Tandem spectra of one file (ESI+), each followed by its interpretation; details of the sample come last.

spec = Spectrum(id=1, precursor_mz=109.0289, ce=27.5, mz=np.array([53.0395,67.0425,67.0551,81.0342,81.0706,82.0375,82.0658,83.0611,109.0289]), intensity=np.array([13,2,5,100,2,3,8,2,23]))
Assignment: Unknown.

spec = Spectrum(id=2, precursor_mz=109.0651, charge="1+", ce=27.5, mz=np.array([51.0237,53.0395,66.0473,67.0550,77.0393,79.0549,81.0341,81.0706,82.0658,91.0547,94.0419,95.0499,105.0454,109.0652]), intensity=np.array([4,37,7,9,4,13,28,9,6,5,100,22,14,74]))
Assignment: C7H9O+; most likely C7H8O as [M+H]+. No structure assigned. Confidence 0.98.
Candidates for C7H8O [M+H]+, with the chance of each: 4-methylcyclohexa-2,5-dien-1-one, CC1C=CC(=O)C=C1 8% | Cc1cccc(O)c1 6% | O-Cresol, Cc1ccccc1O 5% | other 81%
Peak formulas, by exact mass: 109.0652: C7H9O+ precursor | 95.0499: C6H7O+ loss of CH2 | 94.0419: C6H6O+• | 91.0547: C7H7+ loss of H2O | 81.0706: C6H9+ loss of CO | 81.0341: C5H5O+ loss of C2H4 | 79.0549: C6H7+ loss of CH2O | 77.0393: C6H5+ loss of CH4O | 67.0550: C5H7+ loss of C2H2O | 53.0395: C4H5+ loss of C3H4O | 51.0237: C4H3+ loss of C3H6O

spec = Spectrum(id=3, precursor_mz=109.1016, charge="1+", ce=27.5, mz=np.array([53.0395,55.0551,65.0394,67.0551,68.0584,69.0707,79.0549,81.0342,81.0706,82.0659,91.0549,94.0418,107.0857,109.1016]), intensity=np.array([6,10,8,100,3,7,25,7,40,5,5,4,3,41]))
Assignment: Composition C8H13+; not identified further. Confidence 1.00.
Peak formulas, by exact mass: 109.1016: C8H13+ precursor | 81.0706: C6H9+ loss of C2H4 | 79.0549: C6H7+ loss of C2H6 | 69.0707: C5H9+ loss of C3H4 | 67.0551: C5H7+ loss of C3H6 | 65.0394: C5H5+ loss of C3H8 | 55.0551: C4H7+ loss of C4H6 | 53.0395: C4H5+ loss of C4H8

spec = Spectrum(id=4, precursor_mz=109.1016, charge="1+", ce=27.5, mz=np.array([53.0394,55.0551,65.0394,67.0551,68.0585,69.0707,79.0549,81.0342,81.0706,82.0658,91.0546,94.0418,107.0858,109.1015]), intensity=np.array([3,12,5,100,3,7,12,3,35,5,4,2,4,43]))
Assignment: Composition C8H13+; not identified further. Confidence 1.00.
Peak formulas, by exact mass: 109.1015: C8H13+ precursor | 81.0706: C6H9+ loss of C2H4 | 79.0549: C6H7+ loss of C2H6 | 69.0707: C5H9+ loss of C3H4 | 67.0551: C5H7+ loss of C3H6 | 65.0394: C5H5+ loss of C3H8 | 55.0551: C4H7+ loss of C4H6

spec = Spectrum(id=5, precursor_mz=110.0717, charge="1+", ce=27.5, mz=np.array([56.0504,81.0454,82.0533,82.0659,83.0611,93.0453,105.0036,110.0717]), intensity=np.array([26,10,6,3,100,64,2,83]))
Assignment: C5H8N3+; most likely C5H7N3 as [M+H]+. No structure assigned. Confidence 0.91.
Candidates for C5H7N3 [M+H]+, with the chance of each: 2-(1H-imidazol-5-yl)ethenamine, NC=Cc1cnc[nH]1 7% | 3,4-diaminopyridine, N=c1cc[nH]cc1N 4% | other 89%
Peak formulas, by exact mass: 110.0717: C5H8N3+ precursor | 93.0453: C5H5N2+ loss of NH3 | 83.0611: C4H7N2+ loss of HCN | 81.0454: C4H5N2+ loss of CH3N | 56.0504: C3H6N+ loss of C2H2N2

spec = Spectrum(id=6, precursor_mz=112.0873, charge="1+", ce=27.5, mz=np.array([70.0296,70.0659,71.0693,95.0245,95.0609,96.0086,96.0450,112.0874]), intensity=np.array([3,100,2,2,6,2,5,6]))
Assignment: Composition C5H10N3+; not identified further. Confidence 1.00.
Candidates for C5H9N3 [M+H]+, with the chance of each: 2,5-dihydropyrrole-1-carboximidamide, N=C(N)N1CC=CC1 37% | pyrrolidin-2-ylcyanamide, N#CNC1CCCN1 24% | other 39%
Peak formulas, by exact mass: 112.0874: C5H10N3+ precursor | 95.0609: C5H7N2+ loss of NH3 | 70.0659: C4H8N+ loss of CH2N2

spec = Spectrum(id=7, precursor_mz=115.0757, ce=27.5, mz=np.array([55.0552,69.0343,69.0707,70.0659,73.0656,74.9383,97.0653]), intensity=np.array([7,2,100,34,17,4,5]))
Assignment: No annotation.

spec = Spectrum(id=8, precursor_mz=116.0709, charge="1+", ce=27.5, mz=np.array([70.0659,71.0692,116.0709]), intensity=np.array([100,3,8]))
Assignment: Best structure, with high confidence: Proline, O=C(O)C1CCCN1 (C5H9NO2, [M+H]+). Likely class: Carboxylic acids and derivatives. Confidence 0.92.
Candidates for C5H9NO2 [M+H]+, with the chance of each: Proline, O=C(O)C1CCCN1 92% | other 8%
Peak formulas, by exact mass: 116.0709: C5H10NO2+ precursor | 70.0659: C4H8N+ pyrrolinium (proline/pyrrolidine immonium)

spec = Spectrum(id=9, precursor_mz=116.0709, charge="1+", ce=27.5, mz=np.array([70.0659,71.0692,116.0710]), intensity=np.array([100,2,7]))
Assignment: Best structure, with high confidence: Proline, O=C(O)C1CCCN1 (C5H9NO2, [M+H]+). Likely class: Carboxylic acids and derivatives. Confidence 0.92.
Candidates for C5H9NO2 [M+H]+, with the chance of each: Proline, O=C(O)C1CCCN1 92% | other 8%
Peak formulas, by exact mass: 116.0710: C5H10NO2+ precursor | 70.0659: C4H8N+ pyrrolinium (proline/pyrrolidine immonium)

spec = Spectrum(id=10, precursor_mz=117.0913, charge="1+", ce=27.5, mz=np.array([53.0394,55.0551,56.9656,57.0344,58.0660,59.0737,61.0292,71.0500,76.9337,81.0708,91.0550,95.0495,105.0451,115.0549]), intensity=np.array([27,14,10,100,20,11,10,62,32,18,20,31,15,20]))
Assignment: C6H13O2+; most likely C6H12O2 as [M+H]+. No structure assigned. Confidence 0.96.
Candidates for C6H12O2 [M+H]+, with the chance of each: 4-hydroxyhexan-3-one, CCC(=O)C(O)CC 22% | other 78%
Peak formulas, by exact mass: 81.0708: C6H9+ loss of 2 H2O | 71.0500: C4H7O+ loss of C2H6O | 61.0292: C2H5O2+ loss of C4H8 | 57.0344: C3H5O+ loss of C3H8O | 55.0551: C4H7+ loss of C2H6O2 | 53.0394: C4H5+ loss of C2H8O2

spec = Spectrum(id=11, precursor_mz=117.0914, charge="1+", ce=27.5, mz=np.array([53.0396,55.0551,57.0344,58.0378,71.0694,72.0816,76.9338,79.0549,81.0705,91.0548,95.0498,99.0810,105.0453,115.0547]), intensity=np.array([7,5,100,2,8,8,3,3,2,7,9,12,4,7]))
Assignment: C6H13O2+; most likely C6H12O2 as [M+H]+. No structure assigned. Confidence 0.94.
Candidates for C6H12O2 [M+H]+, with the chance of each: 4-hydroxyhexan-3-one, CCC(=O)C(O)CC 22% | other 78%
Peak formulas, by exact mass: 99.0810: C6H11O+ loss of H2O | 57.0344: C3H5O+ loss of C3H8O | 55.0551: C4H7+ loss of C2H6O2 | 53.0396: C4H5+ loss of C2H8O2

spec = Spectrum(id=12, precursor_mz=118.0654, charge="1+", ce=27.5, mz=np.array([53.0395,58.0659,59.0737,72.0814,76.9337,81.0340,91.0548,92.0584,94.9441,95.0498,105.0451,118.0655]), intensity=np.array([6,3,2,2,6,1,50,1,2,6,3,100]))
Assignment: Composition C8H8N+; not identified further. Confidence 1.00.
Peak formulas, by exact mass: 118.0655: C8H8N+ precursor | 91.0548: C7H7+ loss of HCN | 53.0395: C4H5+ loss of C4H3N

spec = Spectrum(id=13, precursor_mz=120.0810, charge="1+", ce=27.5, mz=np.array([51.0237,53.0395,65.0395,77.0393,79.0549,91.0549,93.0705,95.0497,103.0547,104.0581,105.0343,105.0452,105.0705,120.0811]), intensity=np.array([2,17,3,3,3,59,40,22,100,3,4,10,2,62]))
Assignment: Composition C8H10N+; not identified further. Confidence 1.00.
Peak formulas, by exact mass: 120.0811: C8H10N+ precursor | 103.0547: C8H7+ loss of NH3 | 93.0705: C7H9+ loss of HCN | 91.0549: C7H7+ loss of CH3N | 53.0395: C4H5+ loss of C4H5N

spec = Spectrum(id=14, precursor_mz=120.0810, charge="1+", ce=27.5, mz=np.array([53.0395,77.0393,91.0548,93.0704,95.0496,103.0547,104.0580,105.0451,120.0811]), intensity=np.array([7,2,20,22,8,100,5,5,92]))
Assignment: Composition C8H10N+; not identified further. Confidence 1.00.
Peak formulas, by exact mass: 120.0811: C8H10N+ precursor | 103.0547: C8H7+ loss of NH3 | 93.0704: C7H9+ loss of HCN | 91.0548: C7H7+ loss of CH3N | 53.0395: C4H5+ loss of C4H5N

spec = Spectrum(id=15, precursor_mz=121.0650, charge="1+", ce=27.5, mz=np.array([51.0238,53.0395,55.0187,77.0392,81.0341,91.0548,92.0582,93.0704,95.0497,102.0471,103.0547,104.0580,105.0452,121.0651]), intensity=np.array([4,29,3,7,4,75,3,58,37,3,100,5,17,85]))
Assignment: Composition C8H9O+; not identified further. Confidence 1.00.
Peak formulas, by exact mass: 121.0651: C8H9O+ precursor | 103.0547: C8H7+ loss of H2O | 95.0497: C6H7O+ loss of C2H2 | 93.0704: C7H9+ loss of CO | 91.0548: C7H7+ loss of CH2O | 77.0392: C6H5+ loss of C2H4O | 53.0395: C4H5+ loss of C4H4O | 51.0238: C4H3+ loss of C4H6O

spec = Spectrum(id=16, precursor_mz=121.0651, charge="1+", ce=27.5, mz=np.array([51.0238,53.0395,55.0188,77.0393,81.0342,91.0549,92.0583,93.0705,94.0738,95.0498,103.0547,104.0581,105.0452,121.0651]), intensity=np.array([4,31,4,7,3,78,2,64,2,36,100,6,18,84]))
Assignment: Composition C8H9O+; not identified further. Confidence 1.00.
Peak formulas, by exact mass: 121.0651: C8H9O+ precursor | 103.0547: C8H7+ loss of H2O | 95.0498: C6H7O+ loss of C2H2 | 93.0705: C7H9+ loss of CO | 91.0549: C7H7+ loss of CH2O | 77.0393: C6H5+ loss of C2H4O | 53.0395: C4H5+ loss of C4H4O

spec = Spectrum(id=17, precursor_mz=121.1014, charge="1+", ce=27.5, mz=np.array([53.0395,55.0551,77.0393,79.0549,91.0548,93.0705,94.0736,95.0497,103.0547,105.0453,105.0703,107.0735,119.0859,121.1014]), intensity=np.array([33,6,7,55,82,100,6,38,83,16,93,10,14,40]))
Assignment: Composition C9H13+; not identified further. Confidence 0.96.
Peak formulas, by exact mass: 121.1014: C9H13+ precursor | 105.0703: C8H9+ loss of CH4 | 93.0705: C7H9+ loss of C2H4 | 91.0548: C7H7+ loss of C2H6 | 79.0549: C6H7+ loss of C3H6 | 77.0393: C6H5+ loss of C3H8 | 55.0551: C4H7+ loss of C5H6 | 53.0395: C4H5+ loss of C5H8

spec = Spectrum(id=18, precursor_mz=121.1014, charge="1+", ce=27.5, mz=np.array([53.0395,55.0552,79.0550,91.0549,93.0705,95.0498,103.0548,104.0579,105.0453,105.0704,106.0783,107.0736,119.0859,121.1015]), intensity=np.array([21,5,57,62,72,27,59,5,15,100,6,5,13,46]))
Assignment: Composition C9H13+; not identified further. Confidence 0.96.
Peak formulas, by exact mass: 121.1015: C9H13+ precursor | 105.0704: C8H9+ loss of CH4 | 93.0705: C7H9+ loss of C2H4 | 91.0549: C7H7+ loss of C2H6 | 79.0550: C6H7+ loss of C3H6 | 55.0552: C4H7+ loss of C5H6 | 53.0395: C4H5+ loss of C5H8

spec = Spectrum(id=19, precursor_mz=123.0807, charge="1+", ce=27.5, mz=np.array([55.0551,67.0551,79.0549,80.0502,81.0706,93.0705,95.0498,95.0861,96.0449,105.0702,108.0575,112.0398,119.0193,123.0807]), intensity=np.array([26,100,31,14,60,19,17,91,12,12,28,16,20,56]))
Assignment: Composition C8H11O+; not identified further. Confidence 1.00.
Peak formulas, by exact mass: 123.0807: C8H11O+ precursor | 108.0575: C7H8O+• | 105.0702: C8H9+ loss of H2O | 95.0861: C7H11+ loss of CO | 95.0498: C6H7O+ loss of C2H4 | 93.0705: C7H9+ loss of CH2O | 81.0706: C6H9+ loss of C2H2O | 79.0549: C6H7+ loss of C2H4O | 67.0551: C5H7+ loss of C3H4O | 55.0551: C4H7+ loss of C4H4O

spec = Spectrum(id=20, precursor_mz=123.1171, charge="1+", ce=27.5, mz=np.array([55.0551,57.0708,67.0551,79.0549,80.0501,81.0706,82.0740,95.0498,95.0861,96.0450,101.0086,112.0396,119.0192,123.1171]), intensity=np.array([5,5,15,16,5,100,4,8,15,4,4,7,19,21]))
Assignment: Composition C9H15+; not identified further. Confidence 1.00.
Peak formulas, by exact mass: 123.1171: C9H15+ precursor | 95.0861: C7H11+ loss of C2H4 | 81.0706: C6H9+ loss of C3H6 | 79.0549: C6H7+ loss of C3H8 | 67.0551: C5H7+ loss of C4H8 | 57.0708: C4H9+ loss of C5H6 | 55.0551: C4H7+ loss of C5H8

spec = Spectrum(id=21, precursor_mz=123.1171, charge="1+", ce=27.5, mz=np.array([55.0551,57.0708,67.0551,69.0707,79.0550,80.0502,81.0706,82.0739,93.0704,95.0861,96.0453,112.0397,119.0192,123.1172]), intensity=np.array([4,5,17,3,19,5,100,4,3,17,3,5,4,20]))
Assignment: Composition C9H15+; not identified further. Confidence 1.00.
Peak formulas, by exact mass: 123.1172: C9H15+ precursor | 95.0861: C7H11+ loss of C2H4 | 81.0706: C6H9+ loss of C3H6 | 79.0550: C6H7+ loss of C3H8 | 67.0551: C5H7+ loss of C4H8 | 57.0708: C4H9+ loss of C5H6 | 55.0551: C4H7+ loss of C5H8

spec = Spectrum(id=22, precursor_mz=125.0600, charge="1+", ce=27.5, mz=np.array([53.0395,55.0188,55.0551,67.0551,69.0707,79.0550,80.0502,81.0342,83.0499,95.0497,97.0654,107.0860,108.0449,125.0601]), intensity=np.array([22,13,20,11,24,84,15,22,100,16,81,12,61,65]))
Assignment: Composition C7H9O2+; not identified further. Confidence 1.00.
Peak formulas, by exact mass: 125.0601: C7H9O2+ precursor | 97.0654: C6H9O+ loss of CO | 95.0497: C6H7O+ loss of CH2O | 83.0499: C5H7O+ loss of C2H2O | 81.0342: C5H5O+ loss of C2H4O | 79.0550: C6H7+ loss of CH2O2 | 69.0707: C5H9+ loss of C2O2 | 67.0551: C5H7+ loss of C2H2O2 | 55.0551: C4H7+ loss of C3H2O2 | 55.0188: C3H3O+ loss of C4H6O | 53.0395: C4H5+ loss of C3H4O2

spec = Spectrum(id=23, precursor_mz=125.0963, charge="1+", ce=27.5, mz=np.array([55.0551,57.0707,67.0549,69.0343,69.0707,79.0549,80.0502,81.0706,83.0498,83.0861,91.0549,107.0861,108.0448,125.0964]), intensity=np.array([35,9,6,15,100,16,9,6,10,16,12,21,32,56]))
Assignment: Composition C8H13O+; not identified further. Confidence 1.00.
Peak formulas, by exact mass: 125.0964: C8H13O+ precursor | 107.0861: C8H11+ loss of H2O | 91.0549: C7H7+ loss of CH6O | 83.0861: C6H11+ loss of C2H2O | 83.0498: C5H7O+ loss of C3H6 | 81.0706: C6H9+ loss of C2H4O | 79.0549: C6H7+ loss of C2H6O | 69.0707: C5H9+ loss of C3H4O | 69.0343: C4H5O+ loss of C4H8 | 67.0549: C5H7+ loss of C3H6O | 57.0707: C4H9+ loss of C4H4O | 55.0551: C4H7+ loss of C4H6O

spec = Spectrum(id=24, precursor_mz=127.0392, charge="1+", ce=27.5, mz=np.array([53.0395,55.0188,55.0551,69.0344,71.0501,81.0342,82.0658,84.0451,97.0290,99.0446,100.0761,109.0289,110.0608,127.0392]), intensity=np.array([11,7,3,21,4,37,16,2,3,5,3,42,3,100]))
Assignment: Composition C6H7O3+; not identified further. Confidence 0.98.
Peak formulas, by exact mass: 127.0392: C6H7O3+ precursor | 109.0289: C6H5O2+ loss of H2O | 99.0446: C5H7O2+ loss of CO | 97.0290: C5H5O2+ loss of CH2O | 81.0342: C5H5O+ loss of CH2O2 | 71.0501: C4H7O+ loss of C2O2 | 69.0344: C4H5O+ loss of C2H2O2 | 55.0551: C4H7+ loss of C2O3 | 55.0188: C3H3O+ loss of C3H4O2 | 53.0395: C4H5+ loss of C2H2O3

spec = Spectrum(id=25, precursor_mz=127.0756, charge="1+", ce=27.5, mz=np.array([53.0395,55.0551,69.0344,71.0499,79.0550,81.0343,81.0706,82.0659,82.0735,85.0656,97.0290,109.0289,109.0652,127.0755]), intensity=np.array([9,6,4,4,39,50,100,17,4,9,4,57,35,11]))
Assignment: Composition C7H11O2+; not identified further. Confidence 0.99.
Peak formulas, by exact mass: 127.0755: C7H11O2+ precursor | 109.0652: C7H9O+ loss of H2O | 85.0656: C5H9O+ loss of C2H2O | 81.0706: C6H9+ loss of CH2O2 | 81.0343: C5H5O+ loss of C2H6O | 79.0550: C6H7+ loss of CH4O2 | 69.0344: C4H5O+ loss of C3H6O | 55.0551: C4H7+ loss of C3H4O2 | 53.0395: C4H5+ loss of C3H6O2

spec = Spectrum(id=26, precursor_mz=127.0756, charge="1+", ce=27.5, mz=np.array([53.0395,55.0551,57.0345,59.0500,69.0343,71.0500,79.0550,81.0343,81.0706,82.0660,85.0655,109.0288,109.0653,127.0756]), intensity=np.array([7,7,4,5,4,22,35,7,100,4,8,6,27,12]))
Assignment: C7H11O2+; most likely C7H10O2 as [M+H]+. No structure assigned. Confidence 0.94.
Candidates for C7H10O2 [M+H]+, with the chance of each: 1-Cyclohexene-1-carboxylic acid, O=C(O)C1=CCCCC1 9% | 2,4-dimethyl-2,3-dihydropyran-6-one, CC1=CC(=O)OC(C)C1 4% | other 87%
Peak formulas, by exact mass: 127.0756: C7H11O2+ precursor | 109.0653: C7H9O+ loss of H2O | 85.0655: C5H9O+ loss of C2H2O | 81.0706: C6H9+ loss of CH2O2 | 81.0343: C5H5O+ loss of C2H6O | 79.0550: C6H7+ loss of CH4O2 | 71.0500: C4H7O+ loss of C3H4O | 59.0500: C3H7O+ loss of C4H4O | 57.0345: C3H5O+ loss of C4H6O | 55.0551: C4H7+ loss of C3H4O2 | 53.0395: C4H5+ loss of C3H6O2

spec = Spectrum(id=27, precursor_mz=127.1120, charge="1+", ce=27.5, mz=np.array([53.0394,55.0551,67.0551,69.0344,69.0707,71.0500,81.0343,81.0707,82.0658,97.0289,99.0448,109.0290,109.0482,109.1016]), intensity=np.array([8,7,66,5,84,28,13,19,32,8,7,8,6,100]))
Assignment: Composition C8H15O+; not identified further. Confidence 1.00.
Candidates, with the chance of each: 5-hydroxyoctan-2-one, CCCC(O)CCC(C)=O as [M+H-H2O]+ 6% | 5-Octen-2-one, CCC=CCCC(C)=O as [M+H]+ 4% | other 90%
Peak formulas, by exact mass: 109.1016: C8H13+ loss of H2O | 81.0707: C6H9+ loss of C2H6O | 71.0500: C4H7O+ loss of C4H8 | 69.0707: C5H9+ loss of C3H6O | 69.0344: C4H5O+ loss of C4H10 | 67.0551: C5H7+ loss of C3H8O | 55.0551: C4H7+ loss of C4H8O | 53.0394: C4H5+ loss of C4H10O

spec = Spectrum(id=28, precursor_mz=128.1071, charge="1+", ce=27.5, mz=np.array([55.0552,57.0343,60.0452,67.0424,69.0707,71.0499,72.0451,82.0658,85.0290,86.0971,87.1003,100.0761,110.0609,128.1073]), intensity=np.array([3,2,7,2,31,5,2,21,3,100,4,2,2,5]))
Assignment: Composition C7H14NO+; not identified further. Confidence 1.00.
Candidates, with the chance of each: 3-Amino-5-methylhexanoic acid, CC(C)CC(N)CC(=O)O as [M+H-H2O]+ 24% | 4-butylazetidin-2-one, CCCCC1CC(=O)N1 as [M+H]+ 5% | 3-Amino-4-methylhexanoic acid, CCC(C)C(N)CC(=O)O as [M+H-H2O]+ 4% | 4-(2-methylpropyl)azetidin-2-one, CC(C)CC1CC(=O)N1 as [M+H]+ 3% | other 64%
Peak formulas, by exact mass: 128.1073: C7H14NO+ precursor | 86.0971: C5H12N+ loss of C2H2O | 82.0658: C5H8N+ loss of C2H6O | 71.0499: C4H7O+ loss of C3H7N | 69.0707: C5H9+ loss of C2H5NO | 60.0452: C2H6NO+ loss of C5H8

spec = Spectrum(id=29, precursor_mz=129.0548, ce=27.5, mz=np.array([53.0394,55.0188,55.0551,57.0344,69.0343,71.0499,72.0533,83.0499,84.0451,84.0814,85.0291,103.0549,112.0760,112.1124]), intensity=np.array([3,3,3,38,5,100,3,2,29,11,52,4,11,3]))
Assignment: Not annotated.

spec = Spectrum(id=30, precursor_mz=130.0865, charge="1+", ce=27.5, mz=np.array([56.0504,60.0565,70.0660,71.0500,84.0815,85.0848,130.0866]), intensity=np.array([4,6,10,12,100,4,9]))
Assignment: C6H12NO2+; most likely C6H11NO2 as [M+H]+. No structure assigned. Likely class: Carboxylic acids and derivatives. Confidence 0.96.
Candidates for C6H11NO2 [M+H]+, with the chance of each: Pipecolic acid, O=C(O)C1CCCCN1 37% | cycloleucine, NC1(C(=O)O)CCCC1 4% | N-Methyl-L-proline, CN1CCCC1C(=O)O 4% | other 55%
Peak formulas, by exact mass: 130.0866: C6H12NO2+ precursor | 84.0815: C5H10N+ loss of CH2O2 | 71.0500: C4H7O+ loss of C2H5NO | 70.0660: C4H8N+ loss of C2H4O2 | 56.0504: C3H6N+ loss of C3H6O2

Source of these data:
Organism listed for the study: Persicaria chinensis
MS platform: Q Exactive
Title: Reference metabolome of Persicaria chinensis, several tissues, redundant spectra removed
